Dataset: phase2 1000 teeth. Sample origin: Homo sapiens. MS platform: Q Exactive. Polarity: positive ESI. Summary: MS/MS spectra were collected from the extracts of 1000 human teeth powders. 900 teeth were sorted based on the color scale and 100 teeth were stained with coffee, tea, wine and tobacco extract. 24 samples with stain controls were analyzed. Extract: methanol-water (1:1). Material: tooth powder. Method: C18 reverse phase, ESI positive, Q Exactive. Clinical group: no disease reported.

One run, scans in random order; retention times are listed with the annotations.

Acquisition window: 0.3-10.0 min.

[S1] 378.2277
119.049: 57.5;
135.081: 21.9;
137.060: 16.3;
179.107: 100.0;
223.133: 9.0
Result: Ion formula C21H32NO5+; adduct and structure open. Class: Benzene and substituted derivatives. Eluted at 4.1 min.
Assigned peaks: 119.049 C8H7O+; 135.081 C9H11O+; 137.060 C8H9O2+; 179.107 C11H15O2+ (loss of C10H17NO3); 223.133 C13H19O3+ (loss of C8H13NO2)

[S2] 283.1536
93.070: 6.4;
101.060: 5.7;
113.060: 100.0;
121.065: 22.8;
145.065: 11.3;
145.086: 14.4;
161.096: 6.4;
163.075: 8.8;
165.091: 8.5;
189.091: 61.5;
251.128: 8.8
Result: Ion formula C15H23O5+; adduct and structure open. Eluted at 4.2 min.
Assigned peaks: 93.070 C7H9+ (loss of C8H14O5); 101.060 C5H9O2+ (loss of C10H14O3); 113.060 C6H9O2+ (loss of C9H14O3); 121.065 C8H9O+ (loss of C7H14O4); 145.065 C10H9O+ (loss of C5H14O4); 145.086 C7H13O3+ (loss of C8H10O2); 161.096 C11H13O+ (loss of C4H10O4); 163.075 C10H11O2+ (loss of C5H12O3); 165.091 C10H13O2+ (loss of C5H10O3); 189.091 C12H13O2+ (loss of C3H10O3); 251.128 C14H19O4+ (loss of CH4O)

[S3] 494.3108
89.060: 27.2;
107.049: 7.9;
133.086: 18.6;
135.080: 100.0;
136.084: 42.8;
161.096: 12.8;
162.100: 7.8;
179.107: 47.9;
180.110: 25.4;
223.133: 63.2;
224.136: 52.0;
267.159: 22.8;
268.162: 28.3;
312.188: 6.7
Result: C27H44NO7+; most likely C27H40O7 as [M+NH4]+. No structure assigned. Eluted at 3.8 min.
Assigned peaks: 107.049 C7H7O+; 135.080 C9H11O+; 161.096 C11H13O+; 179.107 C11H15O2+; 223.133 C13H19O3+; 267.159 C15H23O4+

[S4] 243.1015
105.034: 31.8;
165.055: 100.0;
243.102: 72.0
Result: C15H15O3+; most likely C15H14O3 as [M+H]+. No structure assigned. Class: Benzene and substituted derivatives. Eluted at 4.3 min.
Assigned peaks: 105.034 C7H5O+ (loss of C8H10O2); 165.055 C9H9O3+ (loss of C6H6); 243.102 C15H15O3+ precursor

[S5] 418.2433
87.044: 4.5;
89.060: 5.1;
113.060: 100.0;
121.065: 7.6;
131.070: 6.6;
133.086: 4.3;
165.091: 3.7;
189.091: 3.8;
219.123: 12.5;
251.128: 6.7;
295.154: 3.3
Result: C20H36NO8+; most likely C20H32O8 as [M+NH4]+. No structure assigned. Eluted at 3.6 min.
Assigned peaks: 87.044 C4H7O2+; 89.060 C4H9O2+; 113.060 C6H9O2+; 121.065 C8H9O+; 131.070 C6H11O3+; 133.086 C6H13O3+; 219.123 C10H19O5+ (loss of C10H17NO3)

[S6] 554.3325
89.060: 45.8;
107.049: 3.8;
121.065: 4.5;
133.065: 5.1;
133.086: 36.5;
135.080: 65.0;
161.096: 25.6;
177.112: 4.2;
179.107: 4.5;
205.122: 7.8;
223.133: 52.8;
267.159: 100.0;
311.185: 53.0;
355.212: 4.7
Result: C29H48NO9+; most likely C29H44O9 as [M+NH4]+. No structure assigned. Class: Benzene and substituted derivatives. Eluted at 3.9 min.
Ranked candidates for C29H44O9 [M+NH4]+: CC(C)(c1ccc(OCCOCCOCCO)cc1)c1ccc(OCCOCCOCCOCCO)cc1 (in silico), p=16%; CC(C)(c1ccc(OCCOCCOCCO)cc1)c1ccc(OCCOCCOCCO)c(CCO)c1, p=6%; something else, p=78%
Assigned peaks: 89.060 C4H9O2+; 121.065 C8H9O+; 133.065 C9H9O+; 133.086 C6H13O3+; 135.080 C9H11O+; 161.096 C11H13O+; 177.112 C8H17O4+; 179.107 C11H15O2+; 205.122 C13H17O2+; 223.133 C13H19O3+; 267.159 C15H23O4+; 311.185 C17H27O5+; 355.212 C19H31O6+ (loss of C10H17NO3)

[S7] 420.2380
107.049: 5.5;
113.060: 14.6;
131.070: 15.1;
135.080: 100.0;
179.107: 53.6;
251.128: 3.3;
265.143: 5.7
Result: Ion formula C23H34NO6+; adduct and structure open. Class: Benzene and substituted derivatives. Eluted at 4.2 min.
Assigned peaks: 107.049 C7H7O+; 113.060 C6H9O2+; 131.070 C6H11O3+; 135.080 C9H11O+; 179.107 C11H15O2+; 265.143 C15H21O4+ (loss of C8H13NO2)

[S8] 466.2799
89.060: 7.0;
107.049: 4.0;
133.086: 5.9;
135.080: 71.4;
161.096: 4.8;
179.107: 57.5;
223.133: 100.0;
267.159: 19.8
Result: C25H40NO7+; most likely C25H36O7 as [M+NH4]+. No structure assigned. Class: Benzene and substituted derivatives. Eluted at 3.8 min.
Ranked candidates for C25H36O7 [M+NH4]+: CC(C)(c1ccc(OCCOCCO)cc1)c1ccc(OCCOCCOCCO)cc1 (in silico), p=21%; something else, p=79%
Assigned peaks: 135.080 C9H11O+; 161.096 C11H13O+; 179.107 C11H15O2+; 223.133 C13H19O3+; 267.159 C15H23O4+ (loss of C10H17NO3)

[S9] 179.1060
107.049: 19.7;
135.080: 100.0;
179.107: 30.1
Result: Ion formula C11H15O2+; adduct and structure open. Eluted at 3.9 min.
Ranked candidates for C11H14O2 [M+H]+: 3-(4-hydroxyphenyl)-3-methylbutanal, CC(C)(CC=O)c1ccc(O)cc1, p=21%; 2,4,4-trimethyl-1,3-benzodioxine, CC1Oc2ccccc2C(C)(C)O1, p=3%; something else, p=76%
Assigned peaks: 107.049 C7H7O+ (loss of C4H8O); 135.080 C9H11O+ (loss of C2H4O); 179.107 C11H15O2+ precursor

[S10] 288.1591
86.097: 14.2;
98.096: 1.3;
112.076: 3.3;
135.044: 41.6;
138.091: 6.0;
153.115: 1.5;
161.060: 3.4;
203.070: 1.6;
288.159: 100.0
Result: C17H21NO3, seen as [M+H]+. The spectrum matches Piperanine, O=C(C=CCCc1ccc2c(c1)OCO2)N1CCCCC1 (MSI level 2). Eluted at 4.2 min.
Assigned peaks: 86.097 C5H12N+; 98.096 C6H12N+ (loss of C11H10O3); 112.076 C6H10NO+ (loss of C11H12O2); 135.044 C8H7O2+ methylenedioxybenzyl or methoxybenzoyl; 138.091 C8H12NO+ (loss of C9H10O2); 161.060 C10H9O2+ (loss of C7H13NO); 203.070 C12H11O3+ (loss of C5H11N); 288.159 C17H22NO3+ precursor

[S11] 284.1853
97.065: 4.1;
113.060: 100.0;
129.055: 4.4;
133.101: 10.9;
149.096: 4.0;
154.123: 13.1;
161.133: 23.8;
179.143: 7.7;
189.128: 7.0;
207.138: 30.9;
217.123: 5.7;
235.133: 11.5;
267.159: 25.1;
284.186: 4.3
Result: Ion formula C15H26NO4+; adduct and structure open. Eluted at 3.6 min.
Assigned peaks: 97.065 C6H9O+ (loss of C9H17NO3); 113.060 C6H9O2+ (loss of C9H17NO2); 129.055 C6H9O3+ (loss of C9H17NO); 133.101 C10H13+ (loss of C5H13NO4); 154.123 C9H16NO+ (loss of C6H10O3); 161.133 C12H17+ (loss of C3H9NO4); 179.143 C12H19O+ (loss of C3H7NO3); 189.128 C13H17O+ (loss of C2H9NO3); 207.138 C13H19O2+ (loss of C2H7NO2); 217.123 C14H17O2+ (loss of CH9NO2); 235.133 C14H19O3+ (loss of CH7NO); 267.159 C15H23O4+ (loss of NH3); 284.186 C15H26NO4+ precursor

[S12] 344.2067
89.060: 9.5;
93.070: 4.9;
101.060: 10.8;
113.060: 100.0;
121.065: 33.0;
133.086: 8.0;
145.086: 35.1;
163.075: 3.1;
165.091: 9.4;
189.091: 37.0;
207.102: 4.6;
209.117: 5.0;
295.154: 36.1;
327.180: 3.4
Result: C17H30NO6+; most likely C17H26O6 as [M+NH4]+. No structure assigned. Eluted at 4.1 min.
Assigned peaks: 89.060 C4H9O2+; 93.070 C7H9+; 101.060 C5H9O2+; 113.060 C6H9O2+; 121.065 C8H9O+; 133.086 C6H13O3+; 145.086 C7H13O3+ (loss of C10H17NO3); 165.091 C10H13O2+ (loss of C7H17NO4); 189.091 C12H13O2+ (loss of C5H17NO4); 209.117 C12H17O3+ (loss of C5H13NO3); 295.154 C16H23O5+ (loss of CH7NO)

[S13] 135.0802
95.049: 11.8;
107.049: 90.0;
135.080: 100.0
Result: Ion formula C9H11O+; adduct and structure open. Class: Phenol ethers. Eluted at 3.8 min.
Assigned peaks: 95.049 C6H7O+ (loss of C3H4); 107.049 C7H7O+ (loss of C2H4); 135.080 C9H11O+ precursor

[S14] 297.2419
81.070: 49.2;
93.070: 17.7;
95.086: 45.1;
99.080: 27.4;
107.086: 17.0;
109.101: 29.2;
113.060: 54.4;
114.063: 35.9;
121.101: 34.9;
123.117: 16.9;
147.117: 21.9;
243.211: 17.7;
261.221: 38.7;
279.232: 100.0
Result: Ion formula C18H33O3+; adduct and structure open. Eluted at 4.6 min.
Assigned peaks: 81.070 C6H9+; 93.070 C7H9+; 95.086 C7H11+; 99.080 C6H11O+ (loss of C12H22O2); 107.086 C8H11+ (loss of C10H22O3); 109.101 C8H13+ (loss of C10H20O3); 113.060 C6H9O2+ (loss of C12H24O); 121.101 C9H13+ (loss of C9H20O3); 123.117 C9H15+ (loss of C9H18O3); 147.117 C11H15+ (loss of C7H18O3); 243.211 C18H27+ (loss of 3 H2O); 261.221 C18H29O+ (loss of 2 H2O); 279.232 C18H31O2+ (loss of H2O)

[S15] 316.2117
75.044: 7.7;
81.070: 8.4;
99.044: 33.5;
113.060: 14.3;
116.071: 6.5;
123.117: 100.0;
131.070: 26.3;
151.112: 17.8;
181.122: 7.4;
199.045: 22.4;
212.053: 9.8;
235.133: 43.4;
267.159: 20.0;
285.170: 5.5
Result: C16H30NO5+; most likely C16H26O5 as [M+NH4]+. No structure assigned. Eluted at 4.5 min.
Assigned peaks: 75.044 C3H7O2+; 81.070 C6H9+; 99.044 C5H7O2+; 113.060 C6H9O2+; 123.117 C9H15+ (loss of C7H15NO5); 131.070 C6H11O3+ (loss of C10H19NO2); 151.112 C10H15O+ (loss of C6H15NO4); 181.122 C11H17O2+ (loss of C5H13NO3); 235.133 C14H19O3+ (loss of C2H11NO2); 267.159 C15H23O4+ (loss of CH7NO); 285.170 C15H25O5+ (loss of CH5N)

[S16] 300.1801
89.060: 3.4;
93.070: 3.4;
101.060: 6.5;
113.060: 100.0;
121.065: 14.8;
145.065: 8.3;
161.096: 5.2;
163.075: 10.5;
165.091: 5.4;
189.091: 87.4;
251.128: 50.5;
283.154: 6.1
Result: Ion formula C15H26NO5+; adduct and structure open. Eluted at 4.2 min.
Assigned peaks: 101.060 C5H9O2+ (loss of C10H17NO3); 113.060 C6H9O2+ (loss of C9H17NO3); 121.065 C8H9O+ (loss of C7H17NO4); 145.065 C10H9O+ (loss of C5H17NO4); 161.096 C11H13O+ (loss of C4H13NO4); 163.075 C10H11O2+ (loss of C5H15NO3); 165.091 C10H13O2+ (loss of C5H13NO3); 189.091 C12H13O2+ (loss of C3H13NO3); 251.128 C14H19O4+ (loss of CH7NO); 283.154 C15H23O5+ (loss of NH3)

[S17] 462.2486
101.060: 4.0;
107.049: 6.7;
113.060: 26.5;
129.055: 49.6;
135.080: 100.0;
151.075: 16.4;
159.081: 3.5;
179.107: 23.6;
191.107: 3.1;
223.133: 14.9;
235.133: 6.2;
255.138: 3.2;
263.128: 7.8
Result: C25H36NO7+; most likely C25H32O7 as [M+NH4]+. No structure assigned. Class: Benzene and substituted derivatives. Eluted at 4.5 min.
Assigned peaks: 101.060 C5H9O2+; 107.049 C7H7O+; 113.060 C6H9O2+; 129.055 C6H9O3+; 135.080 C9H11O+; 151.075 C9H11O2+; 179.107 C11H15O2+; 223.133 C13H19O3+; 235.133 C14H19O3+; 263.128 C15H19O4+ (loss of C10H17NO3)

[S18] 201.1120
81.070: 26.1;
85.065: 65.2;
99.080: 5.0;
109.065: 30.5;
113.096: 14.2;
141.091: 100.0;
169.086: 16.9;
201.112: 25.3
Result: Ion formula C10H17O4+; adduct and structure open. Eluted at 3.5 min.
Assigned peaks: 81.070 C6H9+ (loss of C4H8O4); 85.065 C5H9O+ (loss of C5H8O3); 99.080 C6H11O+ (loss of C4H6O3); 109.065 C7H9O+ (loss of C3H8O3); 113.096 C7H13O+ (loss of C3H4O3); 141.091 C8H13O2+ (loss of C2H4O2); 169.086 C9H13O3+ (loss of CH4O); 201.112 C10H17O4+ precursor

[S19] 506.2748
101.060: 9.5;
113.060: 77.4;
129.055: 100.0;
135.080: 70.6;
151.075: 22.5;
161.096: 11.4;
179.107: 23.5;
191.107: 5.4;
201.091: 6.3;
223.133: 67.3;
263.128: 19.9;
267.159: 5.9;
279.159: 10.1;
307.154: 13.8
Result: C27H40NO8+; most likely C27H36O8 as [M+NH4]+. No structure assigned. Eluted at 4.5 min.
Assigned peaks: 101.060 C5H9O2+; 113.060 C6H9O2+; 129.055 C6H9O3+; 135.080 C9H11O+; 151.075 C9H11O2+; 161.096 C11H13O+; 179.107 C11H15O2+; 191.107 C12H15O2+; 201.091 C13H13O2+; 223.133 C13H19O3+; 263.128 C15H19O4+; 267.159 C15H23O4+; 279.159 C16H23O4+; 307.154 C17H23O5+ (loss of C10H17NO3)

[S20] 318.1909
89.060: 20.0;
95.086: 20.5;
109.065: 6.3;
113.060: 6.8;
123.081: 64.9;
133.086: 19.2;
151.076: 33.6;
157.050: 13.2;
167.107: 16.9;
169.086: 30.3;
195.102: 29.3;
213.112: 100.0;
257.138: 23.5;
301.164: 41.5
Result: C15H28NO6+; most likely C15H24O6 as [M+NH4]+. No structure assigned. Eluted at 3.6 min.
Assigned peaks: 89.060 C4H9O2+; 95.086 C7H11+; 109.065 C7H9O+; 113.060 C6H9O2+; 123.081 C8H11O+ (loss of C7H17NO5); 133.086 C6H13O3+ (loss of C9H15NO3); 151.076 C9H11O2+ (loss of C6H17NO4); 157.050 C7H9O4+ (loss of C8H19NO2); 167.107 C10H15O2+ (loss of C5H13NO4); 169.086 C9H13O3+ (loss of C6H15NO3); 213.112 C11H17O4+ (loss of C4H11NO2); 257.138 C13H21O5+ (loss of C2H7NO); 301.164 C15H25O6+ (loss of NH3)

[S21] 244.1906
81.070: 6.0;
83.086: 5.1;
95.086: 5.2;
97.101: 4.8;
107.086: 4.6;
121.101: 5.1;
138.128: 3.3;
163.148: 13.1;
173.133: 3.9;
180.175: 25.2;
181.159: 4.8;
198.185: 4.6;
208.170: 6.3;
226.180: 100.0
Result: C13H26NO3+; most likely C13H25NO3 as [M+H]+. No structure assigned. Class: Fatty Acyls. Eluted at 3.4 min.
Ranked candidates for C13H25NO3 [M+H]+: 13-amino-13-oxotridecanoic acid, NC(=O)CCCCCCCCCCCC(=O)O (in silico), p=21%; something else, p=79%
Assigned peaks: 81.070 C6H9+ (loss of C7H17NO3); 83.086 C6H11+ (loss of C7H15NO3); 95.086 C7H11+ (loss of C6H15NO3); 97.101 C7H13+ (loss of C6H13NO3); 107.086 C8H11+ (loss of C5H15NO3); 121.101 C9H13+ (loss of C4H13NO3); 163.148 C12H19+ (loss of CH7NO3); 180.175 C12H22N+ (loss of CH2O2 + H2O); 181.159 C12H21O+ (loss of CH5NO2); 198.185 C12H24NO+ (loss of CH2O2); 208.170 C13H22NO+ (loss of 2 H2O); 226.180 C13H24NO2+ (loss of H2O)

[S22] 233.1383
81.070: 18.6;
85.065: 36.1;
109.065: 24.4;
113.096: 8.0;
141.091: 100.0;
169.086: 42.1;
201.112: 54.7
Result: C11H21O5+; most likely C11H20O5 as [M+H]+. No structure assigned. Eluted at 3.4 min.
Assigned peaks: 81.070 C6H9+ (loss of C5H12O5); 85.065 C5H9O+ (loss of C6H12O4); 109.065 C7H9O+ (loss of C4H12O4); 113.096 C7H13O+ (loss of C4H8O4); 141.091 C8H13O2+ (loss of C3H8O3); 169.086 C9H13O3+ (loss of C2H8O2); 201.112 C10H17O4+ (loss of CH4O)

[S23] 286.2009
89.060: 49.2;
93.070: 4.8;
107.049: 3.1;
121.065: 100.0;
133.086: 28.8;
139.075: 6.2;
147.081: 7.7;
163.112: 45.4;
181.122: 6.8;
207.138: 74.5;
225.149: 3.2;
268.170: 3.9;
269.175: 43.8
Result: C15H28NO4+; most likely C15H24O4 as [M+NH4]+. No structure assigned. Eluted at 3.9 min.
Assigned peaks: 93.070 C7H9+ (loss of C8H19NO4); 121.065 C8H9O+ (loss of C7H19NO3); 139.075 C8H11O2+ (loss of C7H17NO2); 147.081 C10H11O+ (loss of C5H17NO3); 181.122 C11H17O2+ (loss of C4H11NO2); 207.138 C13H19O2+ (loss of C2H9NO2); 269.175 C15H25O4+ (loss of NH3)

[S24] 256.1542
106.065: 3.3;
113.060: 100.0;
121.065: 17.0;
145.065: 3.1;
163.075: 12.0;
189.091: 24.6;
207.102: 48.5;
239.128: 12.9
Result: C13H22NO4+; most likely C13H18O4 as [M+NH4]+. No structure assigned. Eluted at 4.2 min.
Ranked candidates for C13H18O4 [M+NH4]+: methyl 2-methyl-3-(2-phenoxyethoxy)propanoate, COC(=O)C(C)COCCOc1ccccc1, p=21%; 2-methoxy-3-(2-phenoxyethoxy)cyclobutan-1-ol, COC1C(O)CC1OCCOc1ccccc1, p=4%; something else, p=75%
Assigned peaks: 113.060 C6H9O2+ (loss of C7H13NO2); 121.065 C8H9O+ (loss of C5H13NO3); 163.075 C10H11O2+ (loss of C3H11NO2); 189.091 C12H13O2+ (loss of CH9NO2); 207.102 C12H15O3+ (loss of CH7NO); 239.128 C13H19O4+ (loss of NH3)

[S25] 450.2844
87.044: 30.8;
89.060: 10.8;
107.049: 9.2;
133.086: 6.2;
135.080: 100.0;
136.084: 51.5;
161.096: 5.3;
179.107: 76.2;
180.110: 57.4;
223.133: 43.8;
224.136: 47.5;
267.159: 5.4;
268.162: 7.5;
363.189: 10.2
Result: C25H40NO6+; most likely C25H36O6 as [M+NH4]+. No structure assigned. Eluted at 3.8 min.
Assigned peaks: 87.044 C4H7O2+; 107.049 C7H7O+; 135.080 C9H11O+; 161.096 C11H13O+; 179.107 C11H15O2+; 223.133 C13H19O3+; 267.159 C15H23O4+ (loss of C10H17NO2)

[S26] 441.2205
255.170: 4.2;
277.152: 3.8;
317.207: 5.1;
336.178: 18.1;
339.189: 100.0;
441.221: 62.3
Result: C19H34N2NaO8+; most likely C19H34N2O8 as [M+Na]+. No structure assigned. Eluted at 3.3 min.
Assigned peaks: 255.170 C13H23N2O3+ (loss of C6H11NaO5); 317.207 C15H29N2O5+ (loss of C4H5NaO3); 336.178 C16H27NNaO5+ (loss of C3H7NO3); 339.189 C15H28N2NaO5+ (loss of C4H6O3); 441.221 C19H34N2NaO8+ precursor

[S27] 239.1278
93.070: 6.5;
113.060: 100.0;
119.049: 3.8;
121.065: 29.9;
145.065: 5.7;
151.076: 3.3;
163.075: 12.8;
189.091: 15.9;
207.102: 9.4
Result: C13H19O4+; most likely C13H18O4 as [M+H]+. No structure assigned. Eluted at 4.2 min.
Assigned peaks: 93.070 C7H9+ (loss of C6H10O4); 113.060 C6H9O2+ (loss of C7H10O2); 121.065 C8H9O+ (loss of C5H10O3); 145.065 C10H9O+ (loss of C3H10O3); 163.075 C10H11O2+ (loss of C3H8O2); 189.091 C12H13O2+ (loss of CH6O2); 207.102 C12H15O3+ (loss of CH4O)

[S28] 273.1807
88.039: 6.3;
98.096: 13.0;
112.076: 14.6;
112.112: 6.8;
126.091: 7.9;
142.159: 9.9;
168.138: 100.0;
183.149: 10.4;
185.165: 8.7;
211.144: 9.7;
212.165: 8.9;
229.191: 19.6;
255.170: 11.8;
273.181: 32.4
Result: Ion formula C13H25N2O4+; adduct and structure open. Eluted at 3.4 min.
Assigned peaks: 88.039 C3H6NO2+ (loss of C10H19NO2); 98.096 C6H12N+ (loss of C7H13NO4); 112.076 C6H10NO+ (loss of C7H15NO3); 112.112 C7H14N+ (loss of C6H11NO4); 126.091 C7H12NO+ (loss of C6H13NO3); 142.159 C9H20N+ (loss of C4H5NO4); 168.138 C10H18NO+ (loss of C3H7NO3); 183.149 C10H19N2O+ (loss of C3H6O3); 185.165 C10H21N2O+ (loss of C3H4O3); 211.144 C11H19N2O2+ (loss of C2H6O2); 212.165 C12H22NO2+ (loss of CH3NO2); 229.191 C12H25N2O2+ (loss of CO2); 255.170 C13H23N2O3+ (loss of H2O); 273.181 C13H25N2O4+ precursor

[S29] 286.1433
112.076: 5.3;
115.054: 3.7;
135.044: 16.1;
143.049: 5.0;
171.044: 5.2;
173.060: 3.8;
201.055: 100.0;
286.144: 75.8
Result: Putatively Piperine (C17H19NO3, [M+H]+): O=C(C=CC=Cc1ccc2c(c1)OCO2)N1CCCCC1 Isomers are not excluded. Compound class: Alkaloids and derivatives. Eluted at 4.3 min.
Assigned peaks: 112.076 C6H10NO+ (loss of C11H10O2); 115.054 C9H7+ (loss of C8H13NO3); 135.044 C8H7O2+ (loss of C9H13NO); 143.049 C10H7O+ (loss of C7H13NO2); 171.044 C11H7O2+ (loss of C6H13NO); 173.060 C11H9O2+ (loss of C6H11NO); 201.055 C12H9O3+ (loss of C5H11N); 286.144 C17H20NO3+ precursor
